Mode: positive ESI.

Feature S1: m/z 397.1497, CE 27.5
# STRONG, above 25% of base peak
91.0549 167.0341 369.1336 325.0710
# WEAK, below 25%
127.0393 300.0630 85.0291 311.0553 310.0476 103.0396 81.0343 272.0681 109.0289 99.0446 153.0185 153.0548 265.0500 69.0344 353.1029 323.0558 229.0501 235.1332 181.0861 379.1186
Composition C19H25O9+; not identified further.
Peak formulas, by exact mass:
- 300.0630 C16H12O6+•
- 265.0500 C16H9O4+
- 235.1332 C14H19O3+
- 181.0861 C10H13O3+
- 167.0341 C8H7O4+
- 153.0548 C8H9O3+
- 153.0185 C7H5O4+
- 127.0393 C6H7O3+
- 109.0289 C6H5O2+
- 103.0396 C4H7O3+
- 99.0446 C5H7O2+
- 91.0549 C7H7+
- 85.0291 C4H5O2+
- 81.0343 C5H5O+
- 69.0344 C4H5O+

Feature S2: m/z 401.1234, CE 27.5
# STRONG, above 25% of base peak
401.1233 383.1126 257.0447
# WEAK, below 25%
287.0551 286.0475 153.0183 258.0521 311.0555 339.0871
Ion C21H21O8+, likely [M+H]+ of C21H20O8; structure open.
Peak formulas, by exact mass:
- 401.1233 C21H21O8+ (precursor)
- 383.1126 C21H19O7+ loss of H2O
- 339.0871 C19H15O6+ loss of C2H6O2
- 311.0555 C17H11O6+ loss of C4H10O2
- 287.0551 C15H11O6+
- 286.0475 C15H10O6+•
- 257.0447 C14H9O5+
- 153.0183 C7H5O4+

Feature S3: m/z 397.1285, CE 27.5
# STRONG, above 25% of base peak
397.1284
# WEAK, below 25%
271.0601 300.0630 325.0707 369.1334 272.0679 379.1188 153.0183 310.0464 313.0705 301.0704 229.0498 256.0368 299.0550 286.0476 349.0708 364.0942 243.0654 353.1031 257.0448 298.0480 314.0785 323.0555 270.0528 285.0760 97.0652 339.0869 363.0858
Composition C22H21O7+; not identified further.
Peak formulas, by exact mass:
- 397.1284 C22H21O7+ (precursor)
- 379.1188 C22H19O6+ loss of H2O
- 369.1334 C21H21O6+ loss of CO
- 364.0942 C21H16O6+•
- 353.1031 C20H17O6+ loss of C2H4O
- 349.0708 C20H13O6+ loss of C2H8O
- 339.0869 C19H15O6+ loss of C3H6O
- 325.0707 C18H13O6+ loss of C4H8O
- 323.0555 C18H11O6+ loss of C4H10O
- 314.0785 C17H14O6+•
- 313.0705 C17H13O6+ loss of C5H8O
- 301.0704 C16H13O6+ loss of C6H8O
- 300.0630 C16H12O6+•
- 299.0550 C16H11O6+ loss of C6H10O
- 298.0480 C16H10O6+•
- 286.0476 C15H10O6+•
- 285.0760 C16H13O5+
- 272.0679 C15H12O5+•
- 271.0601 C15H11O5+
- 270.0528 C15H10O5+•
- 257.0448 C14H9O5+
- 256.0368 C14H8O5+•
- 243.0654 C14H11O4+
- 229.0498 C13H9O4+
- 153.0183 C7H5O4+
- 97.0652 C6H9O+

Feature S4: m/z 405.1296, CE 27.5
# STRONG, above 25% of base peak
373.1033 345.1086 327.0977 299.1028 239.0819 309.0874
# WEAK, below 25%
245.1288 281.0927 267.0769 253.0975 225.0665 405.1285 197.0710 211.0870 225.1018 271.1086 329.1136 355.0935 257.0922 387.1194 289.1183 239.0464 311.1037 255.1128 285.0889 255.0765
Ion C19H21N2O8+, likely [M+H]+ of C19H20N2O8; structure open.
Peak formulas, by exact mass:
- 405.1285 C19H21N2O8+ (precursor)
- 387.1194 C19H19N2O7+ loss of H2O
- 373.1033 C18H17N2O7+ loss of CH4O
- 355.0935 C18H15N2O6+ loss of CH6O2
- 345.1086 C17H17N2O6+ loss of C2H4O2
- 329.1136 C17H17N2O5+ loss of C2H4O3
- 327.0977 C17H15N2O5+ loss of C2H6O3
- 311.1037 C17H15N2O4+ loss of C2H6O4
- 309.0874 C17H13N2O4+ loss of C2H8O4
- 299.1028 C16H15N2O4+
- 289.1183 C15H17N2O4+
- 281.0927 C16H13N2O3+
- 271.1086 C15H15N2O3+
- 267.0769 C15H11N2O3+
- 257.0922 C14H13N2O3+
- 255.1128 C15H15N2O2+
- 255.0765 C14H11N2O3+
- 253.0975 C15H13N2O2+
- 245.1288 C14H17N2O2+
- 239.0819 C14H11N2O2+
- 239.0464 C13H7N2O3+
- 225.1018 C14H13N2O+
- 225.0665 C13H9N2O2+
- 211.0870 C13H11N2O+
- 197.0710 C12H9N2O+

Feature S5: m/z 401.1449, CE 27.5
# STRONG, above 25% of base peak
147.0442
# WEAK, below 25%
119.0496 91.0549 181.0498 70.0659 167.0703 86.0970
Ion C18H25O10+, likely [M+H]+ of C18H24O10; structure open. Class: Glycerolipids.
Peak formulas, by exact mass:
- 181.0498 C9H9O4+
- 167.0703 C9H11O3+
- 147.0442 C9H7O2+
- 119.0496 C8H7O+
- 91.0549 C7H7+
Candidates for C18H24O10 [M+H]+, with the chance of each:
- O=C(C=Cc1cccc(O)c1)OCC(O)COC1OC(CO)C(O)C(O)C1O, p=0.07
- Regaloside A, O=C(C=Cc1ccc(O)cc1)OCC(O)COC1OC(CO)C(O)C(O)C1O, p=0.07
- something else, p=0.86

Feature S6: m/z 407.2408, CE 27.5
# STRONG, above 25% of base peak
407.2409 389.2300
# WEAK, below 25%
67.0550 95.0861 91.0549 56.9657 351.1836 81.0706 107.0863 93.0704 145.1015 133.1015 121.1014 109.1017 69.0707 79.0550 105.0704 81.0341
Ion C21H36NaO6+, likely [M+Na]+ of C21H36O6; structure open.
Peak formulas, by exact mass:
- 407.2409 C21H36NaO6+ (precursor)
- 389.2300 C21H34NaO5+ loss of H2O
- 145.1015 C11H13+
- 133.1015 C10H13+
- 121.1014 C9H13+
- 109.1017 C8H13+
- 107.0863 C8H11+
- 105.0704 C8H9+
- 95.0861 C7H11+
- 93.0704 C7H9+
- 91.0549 C7H7+
- 81.0706 C6H9+
- 81.0341 C5H5O+
- 79.0550 C6H7+
- 69.0707 C5H9+
- 67.0550 C5H7+

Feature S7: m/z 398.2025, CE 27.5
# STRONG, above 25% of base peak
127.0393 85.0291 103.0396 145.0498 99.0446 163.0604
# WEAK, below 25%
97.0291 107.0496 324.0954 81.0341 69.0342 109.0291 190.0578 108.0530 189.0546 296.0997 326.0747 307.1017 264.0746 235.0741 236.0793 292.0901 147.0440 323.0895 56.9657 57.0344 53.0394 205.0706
Ion C16H32NO10+, likely [M+NH4]+ of C16H28O10; structure open.
Peak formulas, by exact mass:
- 205.0706 C8H13O6+
- 189.0546 C11H9O3+
- 163.0604 C6H11O5+
- 147.0440 C9H7O2+
- 145.0498 C6H9O4+
- 127.0393 C6H7O3+
- 109.0291 C6H5O2+
- 107.0496 C7H7O+
- 103.0396 C4H7O3+
- 99.0446 C5H7O2+
- 97.0291 C5H5O2+
- 85.0291 C4H5O2+
- 81.0341 C5H5O+
- 69.0342 C4H5O+
- 57.0344 C3H5O+
- 53.0394 C4H5+
Candidates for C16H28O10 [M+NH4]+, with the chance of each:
- CCC(C)OC1OC(COC(=O)CC(C)(O)CC(=O)O)C(O)C(O)C1O (in silico), p=0.09
- CCCCOC1OC(COC(=O)CC(C)(O)CC(=O)O)C(O)C(O)C1O (in silico), p=0.04
- CC(C)COC1OC(COC(=O)CC(C)(O)CC(=O)O)C(O)C(O)C1O (in silico), p=0.03
- something else, p=0.84

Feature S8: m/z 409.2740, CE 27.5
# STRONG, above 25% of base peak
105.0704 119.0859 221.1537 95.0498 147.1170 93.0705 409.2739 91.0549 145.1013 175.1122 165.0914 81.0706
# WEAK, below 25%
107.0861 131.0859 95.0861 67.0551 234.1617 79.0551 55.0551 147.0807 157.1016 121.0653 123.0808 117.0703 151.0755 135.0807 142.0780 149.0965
Composition C27H37O3+; not identified further.
Peak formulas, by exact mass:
- 409.2739 C27H37O3+ (precursor)
- 234.1617 C15H22O2+•
- 221.1537 C14H21O2+
- 175.1122 C12H15O+
- 165.0914 C10H13O2+
- 157.1016 C12H13+
- 151.0755 C9H11O2+
- 149.0965 C10H13O+
- 147.1170 C11H15+
- 147.0807 C10H11O+
- 145.1013 C11H13+
- 142.0780 C11H10+•
- 135.0807 C9H11O+
- 131.0859 C10H11+
- 123.0808 C8H11O+
- 121.0653 C8H9O+
- 119.0859 C9H11+
- 117.0703 C9H9+
- 107.0861 C8H11+
- 105.0704 C8H9+
- 95.0861 C7H11+
- 95.0498 C6H7O+
- 93.0705 C7H9+
- 91.0549 C7H7+
- 81.0706 C6H9+
- 79.0551 C6H7+
- 67.0551 C5H7+
- 55.0551 C4H7+

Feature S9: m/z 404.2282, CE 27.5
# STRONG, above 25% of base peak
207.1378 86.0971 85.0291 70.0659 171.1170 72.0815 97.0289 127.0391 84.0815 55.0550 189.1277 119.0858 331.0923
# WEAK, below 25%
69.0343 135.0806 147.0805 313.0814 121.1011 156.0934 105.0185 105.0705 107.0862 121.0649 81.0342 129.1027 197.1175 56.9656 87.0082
Composition C19H34NO8+; not identified further.
Peak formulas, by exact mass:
- 207.1378 C13H19O2+
- 197.1175 C11H17O3+
- 189.1277 C13H17O+
- 171.1170 C13H15+
- 156.0934 C12H12+•
- 147.0805 C10H11O+
- 135.0806 C9H11O+
- 127.0391 C6H7O3+
- 121.1011 C9H13+
- 121.0649 C8H9O+
- 119.0858 C9H11+
- 107.0862 C8H11+
- 105.0705 C8H9+
- 105.0185 C3H5O4+
- 97.0289 C5H5O2+
- 87.0082 C3H3O3+
- 85.0291 C4H5O2+
- 81.0342 C5H5O+
- 69.0343 C4H5O+
- 55.0550 C4H7+

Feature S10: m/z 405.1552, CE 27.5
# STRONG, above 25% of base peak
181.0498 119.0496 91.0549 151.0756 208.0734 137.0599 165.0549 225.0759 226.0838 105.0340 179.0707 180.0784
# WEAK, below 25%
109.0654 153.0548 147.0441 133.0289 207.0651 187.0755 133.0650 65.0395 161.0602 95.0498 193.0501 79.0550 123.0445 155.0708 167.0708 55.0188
Ion C21H25O8+, likely [M+H]+ of C21H24O8; structure open.
Peak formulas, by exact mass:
- 226.0838 C11H14O5+•
- 225.0759 C11H13O5+
- 208.0734 C11H12O4+•
- 207.0651 C11H11O4+
- 193.0501 C10H9O4+
- 187.0755 C12H11O2+
- 181.0498 C9H9O4+
- 180.0784 C10H12O3+•
- 179.0707 C10H11O3+
- 167.0708 C9H11O3+
- 165.0549 C9H9O3+
- 161.0602 C10H9O2+
- 155.0708 C8H11O3+
- 153.0548 C8H9O3+
- 151.0756 C9H11O2+
- 147.0441 C9H7O2+
- 137.0599 C8H9O2+
- 133.0650 C9H9O+
- 133.0289 C8H5O2+
- 123.0445 C7H7O2+
- 119.0496 C8H7O+
- 109.0654 C7H9O+
- 105.0340 C7H5O+
- 95.0498 C6H7O+
- 91.0549 C7H7+
- 79.0550 C6H7+
- 65.0395 C5H5+
- 55.0188 C3H3O+
Candidates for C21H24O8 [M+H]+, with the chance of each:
- COc1cc(C=CCO)ccc1OC(CO)C(=O)c1cc(OC)c(O)c(OC)c1 (in silico), p=0.14
- something else, p=0.86

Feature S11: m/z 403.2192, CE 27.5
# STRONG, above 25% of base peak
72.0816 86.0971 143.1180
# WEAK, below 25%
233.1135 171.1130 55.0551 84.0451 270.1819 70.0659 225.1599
Ion C17H31N4O7+, likely [M+H]+ of C17H30N4O7; structure open.
Peak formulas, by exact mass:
- 270.1819 C13H24N3O3+
- 233.1135 C9H17N2O5+
- 225.1599 C12H21N2O2+
- 171.1130 C8H15N2O2+
- 143.1180 C7H15N2O+
- 86.0971 C5H12N+
- 84.0451 C4H6NO+
- 72.0816 C4H10N+
- 70.0659 C4H8N+
- 55.0551 C4H7+
Candidates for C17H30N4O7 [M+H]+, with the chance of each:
- CC(C)CC(NC(=O)CN)C(=O)NC(C(=O)NC(CC(=O)O)C(=O)O)C(C)C (in silico), p=0.07
- CCC(C)C(NC(=O)CN)C(=O)NC(C(=O)NC(CC(=O)O)C(=O)O)C(C)C (in silico), p=0.04
- something else, p=0.89

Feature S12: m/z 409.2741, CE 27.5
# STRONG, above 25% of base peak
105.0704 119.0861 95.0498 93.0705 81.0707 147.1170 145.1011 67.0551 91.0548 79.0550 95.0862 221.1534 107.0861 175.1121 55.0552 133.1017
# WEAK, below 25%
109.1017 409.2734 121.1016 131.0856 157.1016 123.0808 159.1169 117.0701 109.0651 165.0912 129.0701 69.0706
Composition C27H37O3+; not identified further.
Peak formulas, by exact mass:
- 409.2734 C27H37O3+ (precursor)
- 221.1534 C14H21O2+
- 175.1121 C12H15O+
- 165.0912 C10H13O2+
- 159.1169 C12H15+
- 157.1016 C12H13+
- 147.1170 C11H15+
- 145.1011 C11H13+
- 133.1017 C10H13+
- 131.0856 C10H11+
- 129.0701 C10H9+
- 123.0808 C8H11O+
- 121.1016 C9H13+
- 119.0861 C9H11+
- 117.0701 C9H9+
- 109.1017 C8H13+
- 109.0651 C7H9O+
- 107.0861 C8H11+
- 105.0704 C8H9+
- 95.0862 C7H11+
- 95.0498 C6H7O+
- 93.0705 C7H9+
- 91.0548 C7H7+
- 81.0707 C6H9+
- 79.0550 C6H7+
- 69.0706 C5H9+
- 67.0551 C5H7+
- 55.0552 C4H7+

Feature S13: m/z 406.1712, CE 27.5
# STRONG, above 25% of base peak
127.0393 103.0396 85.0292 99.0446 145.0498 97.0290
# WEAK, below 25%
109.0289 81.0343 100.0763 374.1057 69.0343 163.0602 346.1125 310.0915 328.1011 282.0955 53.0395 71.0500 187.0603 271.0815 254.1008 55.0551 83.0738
Ion C17H28NO10+, likely [M+NH4]+ of C17H24O10; structure open.
Peak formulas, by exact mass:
- 271.0815 C12H15O7+
- 187.0603 C8H11O5+
- 163.0602 C6H11O5+
- 145.0498 C6H9O4+
- 127.0393 C6H7O3+
- 109.0289 C6H5O2+
- 103.0396 C4H7O3+
- 99.0446 C5H7O2+
- 97.0290 C5H5O2+
- 85.0292 C4H5O2+
- 81.0343 C5H5O+
- 71.0500 C4H7O+
- 69.0343 C4H5O+
- 55.0551 C4H7+
- 53.0395 C4H5+

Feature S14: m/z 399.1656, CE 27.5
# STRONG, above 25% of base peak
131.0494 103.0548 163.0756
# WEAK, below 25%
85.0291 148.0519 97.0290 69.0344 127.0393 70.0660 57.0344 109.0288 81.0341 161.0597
Composition C19H27O9+; not identified further.
Peak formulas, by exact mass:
- 163.0756 C10H11O2+
- 161.0597 C10H9O2+
- 148.0519 C9H8O2+•
- 131.0494 C9H7O+
- 127.0393 C6H7O3+
- 109.0288 C6H5O2+
- 103.0548 C8H7+
- 97.0290 C5H5O2+
- 85.0291 C4H5O2+
- 81.0341 C5H5O+
- 69.0344 C4H5O+
- 57.0344 C3H5O+

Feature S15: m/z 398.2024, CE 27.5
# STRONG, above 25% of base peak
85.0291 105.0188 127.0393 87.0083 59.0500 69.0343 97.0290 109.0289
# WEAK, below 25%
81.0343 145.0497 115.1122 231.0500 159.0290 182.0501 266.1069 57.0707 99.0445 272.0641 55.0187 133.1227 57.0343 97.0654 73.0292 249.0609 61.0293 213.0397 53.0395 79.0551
Ion C16H32NO10+, likely [M+NH4]+ of C16H28O10; structure open. Class: Fatty Acyls.
Peak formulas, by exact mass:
- 213.0397 C9H9O6+
- 159.0290 C6H7O5+
- 145.0497 C6H9O4+
- 133.1227 C7H17O2+
- 127.0393 C6H7O3+
- 115.1122 C7H15O+
- 109.0289 C6H5O2+
- 105.0188 C3H5O4+
- 99.0445 C5H7O2+
- 97.0654 C6H9O+
- 97.0290 C5H5O2+
- 87.0083 C3H3O3+
- 85.0291 C4H5O2+
- 81.0343 C5H5O+
- 79.0551 C6H7+
- 73.0292 C3H5O2+
- 69.0343 C4H5O+
- 61.0293 C2H5O2+
- 59.0500 C3H7O+
- 57.0707 C4H9+
- 57.0343 C3H5O+
- 55.0187 C3H3O+
- 53.0395 C4H5+

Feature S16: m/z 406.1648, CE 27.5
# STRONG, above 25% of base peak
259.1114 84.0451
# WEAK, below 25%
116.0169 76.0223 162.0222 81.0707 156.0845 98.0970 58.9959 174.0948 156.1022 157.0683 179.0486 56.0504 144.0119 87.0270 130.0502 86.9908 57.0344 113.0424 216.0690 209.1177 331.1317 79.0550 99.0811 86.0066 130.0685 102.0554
Ion C16H28N3O7S+, likely [M+H]+ of C16H27N3O7S; structure open. Class: Carboxylic acids and derivatives.
Peak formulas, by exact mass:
- 259.1114 C11H19N2O3S+
- 216.0690 C9H14NO3S+
- 209.1177 C12H17O3+
- 174.0948 C8H16NOS+
- 162.0222 C5H8NO3S+
- 157.0683 C8H13OS+
- 156.1022 C8H14NO2+
- 156.0845 C8H14NS+
- 144.0119 C5H6NO2S+
- 130.0685 C6H12NS+
- 130.0502 C5H8NO3+
- 116.0169 C4H6NOS+
- 113.0424 C6H9S+
- 102.0554 C4H8NO2+
- 99.0811 C6H11O+
- 98.0970 C6H12N+
- 87.0270 C4H7S+
- 86.9908 C3H3OS+
- 86.0066 C3H4NS+
- 84.0451 C4H6NO+
- 81.0707 C6H9+
- 79.0550 C6H7+
- 76.0223 C2H6NS+
- 58.9959 C2H3S+
- 57.0344 C3H5O+
- 56.0504 C3H6N+
Candidates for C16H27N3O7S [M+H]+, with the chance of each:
- CCCC(CC=O)SCC(NC(=O)CCC(N)C(=O)O)C(=O)NCC(=O)O, p=0.30
- something else, p=0.70

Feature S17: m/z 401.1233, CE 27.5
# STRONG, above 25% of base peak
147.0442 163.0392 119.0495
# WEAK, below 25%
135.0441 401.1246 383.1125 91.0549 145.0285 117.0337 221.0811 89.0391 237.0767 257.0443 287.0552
Composition C21H21O8+; not identified further.
Peak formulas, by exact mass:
- 401.1246 C21H21O8+ (precursor)
- 383.1125 C21H19O7+ loss of H2O
- 287.0552 C15H11O6+
- 257.0443 C14H9O5+
- 237.0767 C12H13O5+
- 221.0811 C12H13O4+
- 163.0392 C9H7O3+
- 147.0442 C9H7O2+
- 145.0285 C9H5O2+
- 135.0441 C8H7O2+
- 119.0495 C8H7O+
- 117.0337 C8H5O+
- 91.0549 C7H7+
- 89.0391 C7H5+

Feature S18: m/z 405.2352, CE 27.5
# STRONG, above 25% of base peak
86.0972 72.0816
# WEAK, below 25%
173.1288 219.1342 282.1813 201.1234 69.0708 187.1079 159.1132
Ion C17H33N4O7+, likely [M+H]+ of C17H32N4O7; structure open. Class: Polypeptides.
Peak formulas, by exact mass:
- 282.1813 C14H24N3O3+
- 219.1342 C9H19N2O4+
- 201.1234 C9H17N2O3+
- 187.1079 C8H15N2O3+
- 173.1288 C8H17N2O2+
- 159.1132 C7H15N2O2+
- 86.0972 C5H12N+
- 72.0816 C4H10N+
- 69.0708 C5H9+

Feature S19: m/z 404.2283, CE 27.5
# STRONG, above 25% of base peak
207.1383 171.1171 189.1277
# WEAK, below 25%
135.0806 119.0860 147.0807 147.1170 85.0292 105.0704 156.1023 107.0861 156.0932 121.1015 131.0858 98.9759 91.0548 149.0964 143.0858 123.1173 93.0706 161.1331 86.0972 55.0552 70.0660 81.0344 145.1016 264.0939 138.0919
Composition C19H34NO8+; not identified further. Class: Prenol lipids.
Peak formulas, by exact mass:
- 207.1383 C13H19O2+
- 189.1277 C13H17O+
- 171.1171 C13H15+
- 161.1331 C12H17+
- 156.1023 C8H14NO2+
- 156.0932 C12H12+•
- 149.0964 C10H13O+
- 147.1170 C11H15+
- 147.0807 C10H11O+
- 145.1016 C11H13+
- 143.0858 C11H11+
- 135.0806 C9H11O+
- 131.0858 C10H11+
- 123.1173 C9H15+
- 121.1015 C9H13+
- 119.0860 C9H11+
- 107.0861 C8H11+
- 105.0704 C8H9+
- 93.0706 C7H9+
- 91.0548 C7H7+
- 85.0292 C4H5O2+
- 81.0344 C5H5O+
- 55.0552 C4H7+

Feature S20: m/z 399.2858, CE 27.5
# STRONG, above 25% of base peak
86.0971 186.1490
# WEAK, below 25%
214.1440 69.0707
Best ion formula, uncertain: C21H39N2O5+.
Peak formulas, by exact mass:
- 214.1440 C11H20NO3+
- 186.1490 C10H20NO2+
- 86.0971 C5H12N+
- 69.0707 C5H9+

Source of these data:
Source given for the study: Juncus setchuensis
Acquired on: Q Exactive
Title: Reference metabolome of Juncus setchuensis, several tissues, redundant spectra removed
